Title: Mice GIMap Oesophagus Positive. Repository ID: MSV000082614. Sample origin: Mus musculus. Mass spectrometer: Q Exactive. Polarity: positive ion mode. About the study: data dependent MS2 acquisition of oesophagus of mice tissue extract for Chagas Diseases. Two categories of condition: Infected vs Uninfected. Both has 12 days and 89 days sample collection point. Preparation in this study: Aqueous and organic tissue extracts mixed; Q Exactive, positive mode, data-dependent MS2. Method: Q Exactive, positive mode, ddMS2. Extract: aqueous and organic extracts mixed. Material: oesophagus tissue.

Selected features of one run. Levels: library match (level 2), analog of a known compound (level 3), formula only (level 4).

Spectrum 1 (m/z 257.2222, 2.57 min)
Small peaks [below 5%]: 79.0542 [C6H7+],135.1167 [C10H15+],138.1278 [C9H16N+] | Mid-size peaks [5-20%]: 55.0546 [C4H7+],67.0544 [C5H7+],69.0700 [C5H9+],81.0699 [C6H9+],83.0855 [C6H11+],93.0699 [C7H9+],95.0855 [C7H11+],97.1012 [C7H13+],109.1012 [C8H13+],121.1011 [C9H13+],177.1639 [C13H21+ loss of CH8N2O2],194.1905 [C13H24N+ loss of CH5NO2],222.1853 [C14H24NO+ loss of H2O + NH3],257.2224 [precursor] | Big peaks [above 20% of base peak]: 240.1958 [C14H26NO2+ loss of NH3]
Interpretation: C14H29N2O2+; most likely C14H28N2O2 as [M+H]+. No structure assigned. Class: Fatty Acyls.
Possible structures (probability): tetradecanediamide, NC(=O)CCCCCCCCCCCCC(N)=O as [M+H]+, p=0.44; 13-cyanotridecanoic acid, N#CCCCCCCCCCCCCC(=O)O as [M+NH4]+, p=0.07; something else, p=0.49

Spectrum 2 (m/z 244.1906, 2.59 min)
Small peaks [below 5%]: 181.1587 [C12H21O+ loss of CH5NO2],198.1853 [C12H24NO+ loss of CH2O2] | Mid-size peaks [5-20%]: 55.0546 [C4H7+],57.0702 [C4H9+],67.0544 [C5H7+],69.0700 [C5H9+],79.0543 [C6H7+],81.0699 [C6H9+],83.0855 [C6H11+],93.0699 [C7H9+],95.0855 [C7H11+],97.1012 [C7H13+],107.0855 [C8H11+],121.1011 [C9H13+],163.1481 [C12H19+ loss of CH7NO3],208.1696 [C13H22NO+ loss of 2 H2O] | Big peaks [above 20% of base peak]: 180.1747 [C12H22N+ loss of CH2O2 + H2O],226.1801 [C13H24NO2+ loss of H2O]
Interpretation: C13H26NO3+; most likely C13H25NO3 as [M+H]+. No structure assigned. Class: Fatty Acyls.
Possible structures for C13H25NO3 [M+H]+ (probability): 13-amino-13-oxotridecanoic acid, NC(=O)CCCCCCCCCCCC(=O)O (in silico), p=0.21; something else, p=0.79

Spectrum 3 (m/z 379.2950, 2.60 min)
Mid-size peaks [5-20%]: 69.0700 [C5H9+],91.0542 [C7H7+],95.0855 [C7H11+],109.0649 [C7H9O+],129.0699 [C10H9+],135.0804 [C9H11O+],137.0598 [C8H9O2+],147.0805 [C10H11O+],163.0753 [C10H11O2+],175.0754 [C11H11O2+],245.1901 [C17H25O+],273.1851 | Big peaks [above 20% of base peak]: 67.0544 [C5H7+],72.0808 [C4H10N+],81.0699 [C6H9+],344.2584 [C22H34NO2+ loss of H2O + NH3],361.2848 [C22H37N2O2+ loss of H2O],379.2951 [precursor]
Interpretation: C22H39N2O3+; most likely C22H38N2O3 as [M+H]+. No structure assigned.

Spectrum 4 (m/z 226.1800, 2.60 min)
Mid-size peaks [5-20%]: 57.0702 [C4H9+],67.0544 [C5H7+],79.0543 [C6H7+],93.0699 [C7H9+],97.1012 [C7H13+],107.0855 [C8H11+],121.1012 [C9H13+],181.1587 [C12H21O+ loss of CH3NO],198.1853 | Big peaks [above 20% of base peak]: 55.0546 [C4H7+],69.0700 [C5H9+],81.0699 [C6H9+],83.0855 [C6H11+],95.0855 [C7H11+],163.1481 [C12H19+ loss of CH5NO2],180.1747 [C12H22N+ loss of CH2O2],208.1696,226.1801 [precursor]
Interpretation: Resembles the [M+H-H2O]+ spectrum of FA 13:1;O2 (m/z 227.1642); the precursor differs by +HN -O. Ion formula C13H24NO2+. Suggests O replaced by NH (such as acid to amide). The link is tentative. Possibly an in-source product of 2.

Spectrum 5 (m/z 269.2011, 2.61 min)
Small peaks [below 5%]: 168.0808 [C12H10N+],212.1263 | Mid-size peaks [5-20%]: 93.0573 | Big peaks [above 20% of base peak]: 184.0995 [C12H12N2+•],185.1073 [C12H13N2+ loss of C6H12],269.2009 [precursor]
Interpretation: Level 2: 6PPD | C18H24N2 | [M+H]+ | C(C(C)C)C(C)Nc1ccc(Nc2ccccc2)cc1

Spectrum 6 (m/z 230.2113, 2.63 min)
Big peaks [above 20% of base peak]: 55.0546 [C4H7+],57.0702 [C4H9+],67.0544 [C5H7+],69.0700 [C5H9+],81.0699 [C6H9+],83.0855 [C6H11+],93.0698 [C7H9+],95.0855 [C7H11+],97.0648 [C6H9O+],97.1012 [C7H13+],107.0855 [C8H11+],111.0805 [C7H11O+],121.1011 [C9H13+],135.1168 [C10H15+ loss of C3H13NO2],177.1638 [C13H21+ loss of 2 H2O + NH3],195.1744 [C13H23O+ loss of H2O + NH3],212.2008 [C13H26NO+ loss of H2O],230.2119 [precursor]
Interpretation: C13H28NO2+; most likely C13H27NO2 as [M+H]+. No structure assigned. Class: Fatty Acyls.
Possible structures for C13H27NO2 [M+H]+ (probability): NC(=O)CCCCCCCCCCCCO (in silico), p=0.07; 13-amino-tridecanoic acid, NCCCCCCCCCCCCC(=O)O, p=0.05; 12-aminotridecanoic acid, CC(N)CCCCCCCCCCC(=O)O, p=0.05; something else, p=0.83

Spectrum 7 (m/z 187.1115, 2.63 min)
Mid-size peaks [5-20%]: 55.0545 [C4H7+],67.0544 [C5H7+],81.0699 [C6H9+],83.0856 [C6H11+],95.0854 [C7H11+ loss of C6H4O],116.9517,118.9673,123.0806 [C8H11O+ loss of C5H4],128.0620 [C10H8+•],131.0857 [C10H11+ loss of C3H4O],145.1010 [C11H13+ loss of C2H2O] | Big peaks [above 20% of base peak]: 88.0215,91.0542 [C7H7+ loss of C6H8O],117.0698 [C9H9+ loss of C4H6O],141.0699 [C11H9+ loss of C2H6O],143.0855 [C11H11+ loss of C2H4O],169.1012 [C13H13+ loss of H2O],187.1117 [precursor]
Interpretation: Ion formula C13H15O+; adduct and structure open.

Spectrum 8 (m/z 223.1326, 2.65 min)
Big peaks [above 20% of base peak]: 53.0390 [C4H5+],67.0544 [C5H7+],79.0543 [C6H7+],81.0335 [C5H5O+],81.0699 [C6H9+],91.0542 [C7H7+],93.0699 [C7H9+],95.0492 [C6H7O+],95.0855 [C7H11+],105.0700 [C8H9+],107.0491 [C7H7O+],107.0856 [C8H11+],121.0649 [C8H9O+],123.0805 [C8H11O+],131.0855 [C10H11+ loss of C3H8O3],135.1168 [C10H15+ loss of C3H4O3],145.0649 [C10H9O+ loss of C3H10O2],149.0233
Interpretation: Ion formula C13H19O3+; adduct and structure open.

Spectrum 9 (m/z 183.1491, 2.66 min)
Small peaks [below 5%]: 56.9425,67.0543,81.0699,84.0807,95.0855,141.9208 | Mid-size peaks [5-20%]: 55.0546 [C4H7+],72.9371,83.0491 [C5H7O+],141.9585,156.1382 [C9H18NO+ loss of HCN] | Big peaks [above 20% of base peak]: 57.0702 [C4H9+],72.0808 [C4H10N+],100.0757 [C5H10NO+ loss of C5H9N],113.9637
Interpretation: Ion formula C10H19N2O+; adduct and structure open.

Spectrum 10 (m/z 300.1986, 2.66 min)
Mid-size peaks [5-20%]: 55.0547 [C4H7+],83.0491 [C5H7O+],105.0700 [C8H9+],123.1170 [C9H15+],187.1482 [C14H19+],205.1586 [C14H21O+ loss of C2H9NOS] | Big peaks [above 20% of base peak]: 67.0544 [C5H7+],69.0700 [C5H9+],79.0543 [C6H7+],81.0699 [C6H9+],91.0542 [C7H7+],93.0699 [C7H9+],95.0855 [C7H11+],107.0855 [C8H11+],121.1011 [C9H13+],163.1480 [C12H19+],283.1724 [C16H27O2S+ loss of NH3],300.2020 [precursor]
Interpretation: Ion formula C16H30NO2S+; adduct and structure open.

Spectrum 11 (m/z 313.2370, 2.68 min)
Mid-size peaks [5-20%]: 55.0545 [C4H7+],79.0542 [C6H7+],83.0854 [C6H11+],93.0698 [C7H9+],95.0855 [C7H11+],97.1011 [C7H13+],99.0804 [C6H11O+],107.0855 [C8H11+],109.1011 [C8H13+],133.1011 [C10H13+],135.1167 [C10H15+],169.1221 [C10H17O2+] | Big peaks [above 20% of base peak]: 67.0543 [C5H7+],71.0855 [C5H11+],81.0698 [C6H9+],141.1273 [C9H17O+],277.2161 [C18H29O2+ loss of 2 H2O],295.2265 [C18H31O3+ loss of H2O]
Interpretation: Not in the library, but it fragments like FA 18:3;O offset by +18.0106 = +H2O. That gives C18H33O4+. The scaffold is a hypothesis.

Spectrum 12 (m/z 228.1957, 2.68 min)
Mid-size peaks [5-20%]: 79.0543 [C6H7+],93.0699 [C7H9+],97.1011 [C7H13+],111.0804 [C7H11O+],119.0855 [C9H11+],133.1011 [C10H13+ loss of C3H13NO2],151.1481 [C11H19+ loss of C2H7NO2],211.1691 [C13H23O2+ loss of NH3],228.1960 [precursor] | Big peaks [above 20% of base peak]: 55.0545 [C4H7+],67.0543 [C5H7+],69.0700 [C5H9+],81.0699 [C6H9+],83.0855 [C6H11+],95.0855 [C7H11+],109.1012 [C8H13+],175.1481 [C13H19+ loss of 2 H2O + NH3],193.1587 [C13H21O+ loss of H2O + NH3]
Interpretation: Ion formula C13H26NO2+; adduct and structure open.

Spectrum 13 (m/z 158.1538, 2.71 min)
Small peaks [below 5%]: 106.9919,112.0758,112.1120,116.1070,125.0024 | Mid-size peaks [5-20%]: 57.0702 [C4H9+] | Big peaks [above 20% of base peak]: 102.0913 [C5H12NO+ loss of C4H8],158.1539 [precursor]
Interpretation: C9H20NO+; most likely C9H19NO as [M+H]+. No structure assigned.

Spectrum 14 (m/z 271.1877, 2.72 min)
Small peaks [below 5%]: 55.0546 [C4H7+],57.0702 [C4H9+],69.0701 [C5H9+],79.0541 [C6H7+],83.0855 [C6H11+],91.0543 [C7H7+],93.0700 [C7H9+],97.1012 [C7H13+],109.1010 [C8H13+],119.0855 [C9H11+],133.1012 [C10H13+],137.1324 [C10H17+],155.1427 [C10H19O+],235.2061 | Mid-size peaks [5-20%]: 67.0544 [C5H7+],81.0699 [C6H9+],95.0855 [C7H11+] | Big peaks [above 20% of base peak]: 271.1880 [precursor]
Interpretation: C13H28NaO4+; most likely C13H28O4 as [M+Na]+. No structure assigned. Class: Organooxygen compounds. This ion alone may not settle the call.

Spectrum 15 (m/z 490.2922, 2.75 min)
Small peaks [below 5%]: 71.0730,98.9842,472.2817 | Mid-size peaks [5-20%]: 60.0810 [C3H10N+],490.2923 [precursor] | Big peaks [above 20% of base peak]: 86.0964 [C5H12N+],104.1069 [C5H14NO+],124.9998 [C2H6O4P+],184.0733 [C5H15NO4P+]
Interpretation: lysophosphatidylcholine; LPC 16:3; C24H44NO7P; [M+H]+.

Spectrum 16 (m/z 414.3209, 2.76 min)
Small peaks [below 5%]: 55.0545,57.0338,67.0543 [C5H7+],69.0699,81.0699 [C6H9+],109.1012,144.1018,145.0495 | Mid-size peaks [5-20%]: 60.0810 [C3H10N+],95.0855 [C7H11+] | Big peaks [above 20% of base peak]: 85.0284 [C4H5O2+],414.3210 [precursor]
Interpretation: CAR 16:1;O, C23H43NO5, [M+H]+; acylcarnitine by its class-specific fragments.

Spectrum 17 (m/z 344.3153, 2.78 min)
Small peaks [below 5%]: 55.0546,57.0702,79.0543,81.0699,82.0651,85.0284,95.0855,288.2682,306.2789,326.3050 | Mid-size peaks [5-20%]: 67.0544 [C5H7+],278.2842 [C19H36N+ loss of CH6O3] | Big peaks [above 20% of base peak]: 60.0447 [C2H6NO+],308.2947 [C20H38NO+ loss of 2 H2O]
Interpretation: C20H42NO3+; most likely C20H41NO3 as [M+H]+. No structure assigned.

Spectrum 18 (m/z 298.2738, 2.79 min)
Mid-size peaks [5-20%]: 57.0702 [C4H9+],71.0856 [C5H11+],79.0543 [C6H7+],83.0856 [C6H11+],91.0542 [C7H7+],93.0699 [C7H9+],97.1013 [C7H13+],107.0855 [C8H11+],109.1013 [C8H13+],280.2347,298.2758 [precursor] | Big peaks [above 20% of base peak]: 55.0546 [C4H7+],67.0544 [C5H7+],69.0700 [C5H9+],81.0700 [C6H9+],95.0855 [C7H11+],136.0619,280.2632 [C18H34NO+ loss of H2O]
Interpretation: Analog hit: SPB 17:1;O2 | [M+H]+ | delta +12.0000 | +C. Ion C18H36NO2+, neutral C18H35NO2. Treat the relationship as a lead only.

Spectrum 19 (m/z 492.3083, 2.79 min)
Small peaks [below 5%]: 67.0543,81.0699,98.9841 | Mid-size peaks [5-20%]: 60.0810 [C3H10N+],71.0730,474.2975 [C24H45NO6P+ loss of H2O] | Big peaks [above 20% of base peak]: 86.0964 [C5H12N+],104.1070 [C5H14NO+],124.9998 [C2H6O4P+],184.0733 [C5H15NO4P+],492.3083 [precursor]
Interpretation: LPC 16:2, C24H46NO7P, [M+H]+; lysophosphatidylcholine by its class-specific fragments.

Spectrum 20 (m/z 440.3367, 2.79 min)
Small peaks [below 5%]: 55.0545,57.0337,69.0700,79.0543,93.0699,109.1011,144.1019 [C7H14NO2+],145.0495 | Mid-size peaks [5-20%]: 60.0810 [C3H10N+],67.0543 [C5H7+],81.0699 [C6H9+],95.0855 [C7H11+] | Big peaks [above 20% of base peak]: 85.0284 [C4H5O2+],440.3368 [precursor]
Interpretation: CAR 18:2;O, C25H45NO5, [M+H]+; acylcarnitine by its class-specific fragments.

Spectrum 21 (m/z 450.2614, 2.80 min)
Mid-size peaks [5-20%]: 55.0545 [C4H7+],57.0702 [C4H9+],69.0699 [C5H9+],79.0543 [C6H7+],91.0542 [C7H7+],95.0857 [C7H11+],98.9842 [H4O4P+],104.1072,105.0702 [C8H9+],124.9999,377.2606,394.0894 | Big peaks [above 20% of base peak]: 62.0603 [C2H8NO+],67.0544 [C5H7+],74.0965 [C4H12N+],81.0699 [C6H9+],86.0965,309.2425 [C19H33O3+]
Interpretation: lysophosphatidylethanolamine; LPE 16:2; C21H40NO7P; [M+H]+.

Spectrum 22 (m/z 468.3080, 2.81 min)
Small peaks [below 5%]: 57.0702,98.9842,285.2422 | Mid-size peaks [5-20%]: 60.0810 [C3H10N+],71.0730,450.2976 [C22H45NO6P+ loss of H2O] | Big peaks [above 20% of base peak]: 86.0964 [C5H12N+],104.1069 [C5H14NO+],124.9998 [C2H6O4P+],184.0733 [C5H15NO4P+],468.3083 [precursor]
Interpretation: Lipid: LPC 14:0 (C22H46NO7P, [M+H]+). The spectrum gives chain length, not branching or attachment site.

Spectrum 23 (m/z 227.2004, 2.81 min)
Big peaks [above 20% of base peak]: 55.0546 [C4H7+],57.0702 [C4H9+],67.0544 [C5H7+],69.0700 [C5H9+],71.0856 [C5H11+],79.0543 [C6H7+],81.0699 [C6H9+],83.0855 [C6H11+],93.0699 [C7H9+],95.0855 [C7H11+],97.0648 [C6H9O+],97.1012 [C7H13+],107.0855 [C8H11+],109.1012 [C8H13+],121.1012 [C9H13+],135.1169,191.1795 [C14H23+ loss of 2 H2O],209.1902 [C14H25O+ loss of H2O]
Interpretation: Ion formula C14H27O2+; adduct and structure open.

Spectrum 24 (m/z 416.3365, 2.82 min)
Small peaks [below 5%]: 69.0700,92.0574,103.0390,144.1019,145.0494 | Mid-size peaks [5-20%]: 60.0810 [C3H10N+],91.0542 [C7H7+] | Big peaks [above 20% of base peak]: 85.0284 [C4H5O2+],119.0855 [C9H11+],120.0888,416.3368 [precursor]
Interpretation: Lipid: CAR 16:0;O (C23H45NO5, [M+H]+). Only the carbons, unsaturation and extra oxygens of the chain are known.

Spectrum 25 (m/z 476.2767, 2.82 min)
Mid-size peaks [5-20%]: 55.0546 [C4H7+],69.0700 [C5H9+],79.0543 [C6H7+],91.0543 [C7H7+],93.0699 [C7H9+],95.0855 [C7H11+],98.9842 [H4O4P+],105.0699 [C8H9+],107.0855 [C8H11+],119.0856 [C9H11+],121.1012 [C9H13+],261.2214 [C18H29O+],304.2633 [C20H34NO+],458.2665 [C23H41NO6P+ loss of H2O] | Big peaks [above 20% of base peak]: 62.0603 [C2H8NO+],67.0544 [C5H7+],81.0699 [C6H9+],335.2579 [C21H35O3+]
Interpretation: lysophosphatidylethanolamine; LPE 18:3; C23H42NO7P; [M+H]+.

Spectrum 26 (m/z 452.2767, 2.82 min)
Small peaks [below 5%]: 57.0338 [C3H5O+],98.9841 [H4O4P+],135.1168 [C10H15+],155.0103 [C3H8O5P+],391.2240 | Mid-size peaks [5-20%]: 55.0546 [C4H7+],67.0543 [C5H7+],69.0700 [C5H9+],81.0699 [C6H9+],83.0855 [C6H11+],93.0699 [C7H9+],95.0855 [C7H11+],97.1012 [C7H13+],121.1011 [C9H13+],280.2634 [C18H34NO+],434.2662 [C21H41NO6P+ loss of H2O] | Big peaks [above 20% of base peak]: 62.0603 [C2H8NO+],311.2578 [C19H35O3+]
Interpretation: [M+H]+ of LPE 16:1, C21H42NO7P (rule-based lipid annotation).

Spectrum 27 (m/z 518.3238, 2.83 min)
Small peaks [below 5%]: 71.0730,98.9841,500.3137 [C26H47NO6P+ loss of H2O] | Mid-size peaks [5-20%]: 60.0810 [C3H10N+],518.3238 [precursor] | Big peaks [above 20% of base peak]: 86.0964 [C5H12N+],104.1069 [C5H14NO+],124.9998 [C2H6O4P+],184.0733 [C5H15NO4P+]
Interpretation: Lipid: LPC 18:3 (C26H48NO7P, [M+H]+). The chain is known only by its carbons and double bonds.

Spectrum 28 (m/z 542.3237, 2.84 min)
Small peaks [below 5%]: 55.0546,67.0543 [C5H7+],69.0700,79.0543,93.0699,95.0855,98.9843,524.3134 | Mid-size peaks [5-20%]: 60.0811 [C3H10N+],71.0730,81.0699 [C6H9+],146.9817 [C2H5NaO4P+],483.2480 [C23H41NaO7P+ loss of C3H9N] | Big peaks [above 20% of base peak]: 86.0964 [C5H12N+],104.1070 [C5H14NO+],124.9999,184.0734,542.3239 [precursor]
Interpretation: Ion formula C26H50NNaO7P+; adduct and structure open. This ion alone may not settle the call.

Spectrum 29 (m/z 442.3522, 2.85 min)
Small peaks [below 5%]: 55.0546,57.0338,67.0544,69.0700,81.0699,83.0855,95.0855,103.0389,144.1019,145.0494 | Mid-size peaks [5-20%]: 60.0810 [C3H10N+] | Big peaks [above 20% of base peak]: 85.0284 [C4H5O2+],442.3524 [precursor]
Interpretation: [M+H]+ of CAR 18:1;O, C25H47NO5 (rule-based lipid annotation).
